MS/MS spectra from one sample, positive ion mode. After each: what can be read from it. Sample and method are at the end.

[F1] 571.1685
strong (>30%): 269.0585 287.0691 295.0378 493.1383 [C22H18FN8O5+ (loss of C2H6O3)] 511.1489 [C22H20FN8O6+ (loss of C2H4O2)]
medium (5-30%): 145.1336 200.0370 241.0636 251.0480 267.0791 270.0615 281.0584 285.0536 296.0407 311.0690 313.0484 331.0588 339.0640 [C15H8FN6O3+] 341.0434 355.0586 401.2874 447.1693 449.1483 491.1591 494.1419 509.1685 [C23H22FN8O5+ (loss of CH2O3)] 512.1516 571.1696 [C24H24FN8O8+ precursor]
What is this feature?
Formula C24H23FN8O8 ([M+H]+), rings plus double bonds: 17. No structure assigned. Retention 2.5 min.

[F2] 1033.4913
strong (>30%): 145.1337 [C7H17N2O+] 155.1179 [C8H15N2O+] 301.1396 [C13H21N2O6+] 345.1294 [C14H21N2O8+] 481.2301 499.2405 517.2506
medium (5-30%): 110.0081 [CH4NO5+] 114.0914 [C6H12NO+] 217.1189 265.1188 327.1190 402.0825 405.8073 463.2218 468.0902 496.3799 [C32H50NO3+] 499.2072 500.2432 518.2551 539.2313 641.3922 691.3923
weak (<5%): 110.0119 226.9015 252.7163 895.8315
Best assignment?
Composition C44H73N8O20+; not identified further. Likely class: Fatty Acyls. (p = 0.98). Retention 2.5 min.

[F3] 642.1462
strong (>30%): 486.1411 496.1254 580.1467 582.1260 598.1570 [C32H18F2N9O2+ (loss of CO2)] 606.1260 624.1365 [C33H16F2N9O3+ (loss of H2O)] 642.1469 [C33H18F2N9O4+ precursor]
medium (5-30%): 313.0480 354.0510 372.0618 383.0541 426.0359 487.1434 497.1287 514.1364 538.1359 562.1354 564.1158 570.1622 [C31H18F2N9O+ (loss of C2O3)] 581.1492 583.1290 596.1405 [C32H16F2N9O2+ (loss of CH2O2)] 607.1279 625.1401
weak (<5%): 331.0585 588.1157 599.1614
What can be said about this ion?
Best formula C33H17F2N9O4 as [M+H]+; not identified further. Retention 2.7 min.

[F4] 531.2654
strong (>30%): 159.1493 [C8H19N2O+] 169.1337 [C9H17N2O+] 217.1185 [C9H17N2O4+] 279.1341 [C14H19N2O4+] 315.1552 [C14H23N2O6+] 327.1189 [C14H19N2O7+] 513.2557 [C23H37N4O9+ (loss of H2O)]
medium (5-30%): 114.0914 [C6H12NO+] 142.1228 [C8H16NO+] 170.1369 297.1448 [C14H21N2O5+] 301.1396 [C13H21N2O6+] 309.1084 [C14H17N2O6+] 328.1224 345.1295 [C14H21N2O8+] 397.2451 421.2085 422.1915 [C20H28N3O7+] 439.2190 [C20H31N4O7+ (loss of C3H8O3)] 457.2293 [C20H33N4O8+ (loss of C3H6O2)] 477.2347 [C23H33N4O7+ (loss of 3 H2O)] 495.2453 [C23H35N4O8+ (loss of 2 H2O)] 514.2595
weak (<5%): 160.1525 199.1078 [C9H15N2O3+] 223.1079 [C11H15N2O3+] 259.1292 [C11H19N2O5+] 496.2491
Annotation?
C23H39N4O10+; most likely C23H38N4O10 as [M+H]+. No structure assigned. (p = 0.96). Retention 2.7 min.

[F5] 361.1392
strong (>30%): 201.1234 217.1338 [C13H17N2O+] 245.1286 [C14H17N2O2+] 255.1129 [C15H15N2O2+] 273.1235 [C15H17N2O3+ (loss of C3H4O3)] 283.1079 [C16H15N2O3+ (loss of C2H6O3)] 301.1185 [C16H17N2O4+ (loss of C2H4O2)] 333.1447 [C17H21N2O5+ (loss of CO)] 361.1396 [C18H21N2O6+ precursor]
medium (5-30%): 116.0707 [C5H10NO2+] 120.0809 [C8H10N+] 130.0651 [C9H8N+] 132.1020 [C6H14NO2+] 133.1053 178.0863 [C10H12NO2+] 183.1129 [C9H15N2O2+] 202.1272 213.1234 [C10H17N2O3+] 218.1373 227.1181 [C14H15N2O+] 246.1320 263.1391 [C14H19N2O3+ (loss of C4H2O3)] 274.1268 297.1235 [C17H17N2O3+ (loss of CH2O2 + H2O)] 302.1218 315.1339 [C17H19N2O4+ (loss of CH2O2)] 343.1293 [C18H19N2O5+ (loss of H2O)]
weak (<5%): 271.1080 [C15H15N2O3+ (loss of C3H6O3)]
What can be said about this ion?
C18H21N2O6+; most likely C18H20N2O6 as [M+H]+. No structure assigned. (p = 0.84). Retention 2.8 min.

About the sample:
Species: Flavobacterium sp. GV063
Instrument: Q Exactive
Medium: R2A
Extract: methanol-water (1:1)
Material: culture supernatant
Method: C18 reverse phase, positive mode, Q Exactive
Strain: Flavobacterium sp. GV063
Dataset: Populus trees 153 microbial isolates
Repository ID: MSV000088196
